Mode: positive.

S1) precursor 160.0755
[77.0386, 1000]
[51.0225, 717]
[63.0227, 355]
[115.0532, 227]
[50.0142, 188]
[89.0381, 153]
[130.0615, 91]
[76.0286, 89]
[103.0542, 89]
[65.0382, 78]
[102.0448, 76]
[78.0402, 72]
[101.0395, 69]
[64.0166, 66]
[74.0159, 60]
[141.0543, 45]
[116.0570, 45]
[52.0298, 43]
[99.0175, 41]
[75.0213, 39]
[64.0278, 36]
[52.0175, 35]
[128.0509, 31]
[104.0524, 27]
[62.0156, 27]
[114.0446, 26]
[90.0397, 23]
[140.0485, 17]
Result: The ion is C10H10NO+. tR 32 s.
Peaks:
- 115.0532 C9H7+ (loss of CH3NO)
- 103.0542 C8H7+ (loss of C2H3NO)
- 101.0395 C8H5+ (loss of C2H5NO)
- 89.0381 C7H5+ (loss of C3H5NO)
- 77.0386 C6H5+ (loss of C4H5NO)
- 65.0382 C5H5+ (loss of C5H5NO)
- 64.0166 C4H2N+ (loss of C6H8O)
- 63.0227 C5H3+ (loss of C5H7NO)
- 51.0225 C4H3+

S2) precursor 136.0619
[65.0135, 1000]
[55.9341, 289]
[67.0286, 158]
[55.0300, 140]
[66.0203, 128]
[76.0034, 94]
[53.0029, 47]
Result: The ion is C5H6N5+. May be an in-source fragment. tR 30 s.
Peaks:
- 67.0286 C3H3N2+ (loss of C2H3N3)
- 65.0135 C3HN2+ (loss of C2H5N3)
- 55.0300 C2H3N2+ (loss of C3H3N3)

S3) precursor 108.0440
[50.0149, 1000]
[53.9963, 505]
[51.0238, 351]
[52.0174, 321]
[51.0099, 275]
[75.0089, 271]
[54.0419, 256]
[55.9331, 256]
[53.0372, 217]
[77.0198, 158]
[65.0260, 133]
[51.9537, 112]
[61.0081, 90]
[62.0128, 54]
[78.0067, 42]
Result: The ion is C6H6NO+. tR 22 s.
Peaks:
- 53.9963 C2NO+ (loss of C4H6)
- 53.0372 C4H5+ (loss of C2HNO)
- 52.0174 C3H2N+ (loss of C3H4O)
- 51.0238 C4H3+ (loss of C2H3NO)

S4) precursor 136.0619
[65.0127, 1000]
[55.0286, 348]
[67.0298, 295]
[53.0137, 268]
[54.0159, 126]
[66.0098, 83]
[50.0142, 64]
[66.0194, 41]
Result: The ion is C5H6N5+. tR 29 s.
Peaks:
- 67.0298 C3H3N2+ (loss of C2H3N3)
- 65.0127 C3HN2+ (loss of C2H5N3)
- 55.0286 C2H3N2+ (loss of C3H3N3)
- 53.0137 C2HN2+ (loss of C3H5N3)

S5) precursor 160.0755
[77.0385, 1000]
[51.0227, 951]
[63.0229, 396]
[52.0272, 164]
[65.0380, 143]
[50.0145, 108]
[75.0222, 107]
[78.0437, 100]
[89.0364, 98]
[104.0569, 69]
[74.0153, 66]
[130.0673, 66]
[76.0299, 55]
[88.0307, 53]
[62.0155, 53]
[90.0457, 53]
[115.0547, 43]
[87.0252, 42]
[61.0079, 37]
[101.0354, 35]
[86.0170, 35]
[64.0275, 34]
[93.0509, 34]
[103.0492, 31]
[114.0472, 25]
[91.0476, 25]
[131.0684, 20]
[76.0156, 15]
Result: The ion is C10H10NO+. tR 31 s.
Peaks:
- 115.0547 C9H7+ (loss of CH3NO)
- 77.0385 C6H5+ (loss of C4H5NO)
- 65.0380 C5H5+ (loss of C5H5NO)
- 63.0229 C5H3+ (loss of C5H7NO)
- 51.0227 C4H3+

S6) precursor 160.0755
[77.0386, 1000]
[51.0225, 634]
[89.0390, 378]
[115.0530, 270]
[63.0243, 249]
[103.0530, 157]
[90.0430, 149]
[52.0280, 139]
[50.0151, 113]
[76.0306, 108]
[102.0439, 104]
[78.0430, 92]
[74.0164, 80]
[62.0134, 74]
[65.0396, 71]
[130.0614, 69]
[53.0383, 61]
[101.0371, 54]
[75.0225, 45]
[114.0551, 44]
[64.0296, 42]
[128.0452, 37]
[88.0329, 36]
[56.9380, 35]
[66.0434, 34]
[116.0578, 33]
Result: The ion is C10H10NO+. tR 33 s.
Peaks:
- 115.0530 C9H7+ (loss of CH3NO)
- 103.0530 C8H7+ (loss of C2H3NO)
- 101.0371 C8H5+ (loss of C2H5NO)
- 89.0390 C7H5+ (loss of C3H5NO)
- 77.0386 C6H5+ (loss of C4H5NO)
- 65.0396 C5H5+ (loss of C5H5NO)
- 63.0243 C5H3+ (loss of C5H7NO)
- 53.0383 C4H5+
- 51.0225 C4H3+

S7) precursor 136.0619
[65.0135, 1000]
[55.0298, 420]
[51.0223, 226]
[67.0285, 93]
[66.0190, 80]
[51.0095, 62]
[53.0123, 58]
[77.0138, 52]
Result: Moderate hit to Adenine, Nc1nc[nH]c2ncnc1-2; C5H5N5 as [M+H]+. The formula is firmer than the structure. Belongs to Organoheterocyclic compounds > Imidazopyrimidines. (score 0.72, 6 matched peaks). tR 29 s.
Peaks:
- 77.0138 C4HN2+ (loss of CH5N3)
- 67.0285 C3H3N2+ (loss of C2H3N3)
- 65.0135 C3HN2+ (loss of C2H5N3)
- 55.0298 C2H3N2+ (loss of C3H3N3)
- 53.0123 C2HN2+ (loss of C3H5N3)

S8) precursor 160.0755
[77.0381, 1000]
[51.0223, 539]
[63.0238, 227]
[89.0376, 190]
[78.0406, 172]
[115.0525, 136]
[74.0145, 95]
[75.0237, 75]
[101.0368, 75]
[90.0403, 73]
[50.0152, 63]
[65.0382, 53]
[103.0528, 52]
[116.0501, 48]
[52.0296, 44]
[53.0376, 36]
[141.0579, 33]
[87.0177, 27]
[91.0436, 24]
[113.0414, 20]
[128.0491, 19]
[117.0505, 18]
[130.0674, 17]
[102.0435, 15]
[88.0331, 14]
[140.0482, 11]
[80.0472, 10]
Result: The ion is C10H10NO+. tR 34 s.
Peaks:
- 116.0501 C8H6N+ (loss of C2H4O)
- 115.0525 C9H7+ (loss of CH3NO)
- 103.0528 C8H7+ (loss of C2H3NO)
- 101.0368 C8H5+ (loss of C2H5NO)
- 89.0376 C7H5+ (loss of C3H5NO)
- 77.0381 C6H5+ (loss of C4H5NO)
- 65.0382 C5H5+ (loss of C5H5NO)
- 63.0238 C5H3+ (loss of C5H7NO)
- 51.0223 C4H3+

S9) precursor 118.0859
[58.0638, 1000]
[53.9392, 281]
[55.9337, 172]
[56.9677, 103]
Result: The ion is C5H12NO2+. tR 10 s.
Peaks:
- 58.0638 C3H8N+ (loss of C2H4O2)

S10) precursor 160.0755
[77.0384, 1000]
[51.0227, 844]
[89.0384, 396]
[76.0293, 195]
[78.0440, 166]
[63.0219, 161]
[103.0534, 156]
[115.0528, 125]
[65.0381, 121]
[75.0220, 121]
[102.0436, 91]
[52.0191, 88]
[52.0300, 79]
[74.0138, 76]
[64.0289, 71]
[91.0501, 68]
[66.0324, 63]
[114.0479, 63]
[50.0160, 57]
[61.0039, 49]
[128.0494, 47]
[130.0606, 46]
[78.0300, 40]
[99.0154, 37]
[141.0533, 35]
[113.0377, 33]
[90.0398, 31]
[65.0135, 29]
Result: The ion is C10H10NO+. tR 33 s.
Peaks:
- 128.0494 C9H6N+ (loss of CH4O)
- 115.0528 C9H7+ (loss of CH3NO)
- 103.0534 C8H7+ (loss of C2H3NO)
- 89.0384 C7H5+ (loss of C3H5NO)
- 77.0384 C6H5+ (loss of C4H5NO)
- 66.0324 C4H4N+ (loss of C6H6O)
- 65.0381 C5H5+ (loss of C5H5NO)
- 63.0219 C5H3+ (loss of C5H7NO)
- 52.0191 C3H2N+
- 51.0227 C4H3+

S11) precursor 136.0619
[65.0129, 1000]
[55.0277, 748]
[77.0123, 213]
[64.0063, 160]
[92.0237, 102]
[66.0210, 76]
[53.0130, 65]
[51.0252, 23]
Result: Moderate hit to Adenine, n1cnc2[nH]cnc(N)c1-2; C5H5N5 as [M+H]+. The formula is firmer than the structure. Belongs to Organoheterocyclic compounds / Imidazopyrimidines. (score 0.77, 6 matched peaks). tR 29 s.
Peaks:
- 92.0237 C4H2N3+ (loss of CH4N2)
- 77.0123 C4HN2+ (loss of CH5N3)
- 65.0129 C3HN2+ (loss of C2H5N3)
- 55.0277 C2H3N2+ (loss of C3H3N3)
- 53.0130 C2HN2+ (loss of C3H5N3)

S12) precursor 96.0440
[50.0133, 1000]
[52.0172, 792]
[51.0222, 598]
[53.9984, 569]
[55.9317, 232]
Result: C5H6NO+; most likely C5H5NO as [M+H]+. No structure assigned. tR 22 s.
Peaks:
- 53.9984 C2NO+ (loss of C3H6)
- 52.0172 C3H2N+ (loss of C2H4O)
- 51.0222 C4H3+ (loss of CH3NO)
Chance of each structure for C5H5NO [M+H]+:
- 2-Pyridone, O=c1cccc[nH]1, p=27%
- 3-hydroxypyridine, Oc1cccnc1, p=6%
- 4-imino-2-methylcyclobut-2-en-1-one, Cc1cc(=N)c1=O, p=4%
- not listed, p=63%

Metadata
Source: Antarctic bacteria
MS platform: Agilent QTOF
Run details: medium: ISP2
Dataset: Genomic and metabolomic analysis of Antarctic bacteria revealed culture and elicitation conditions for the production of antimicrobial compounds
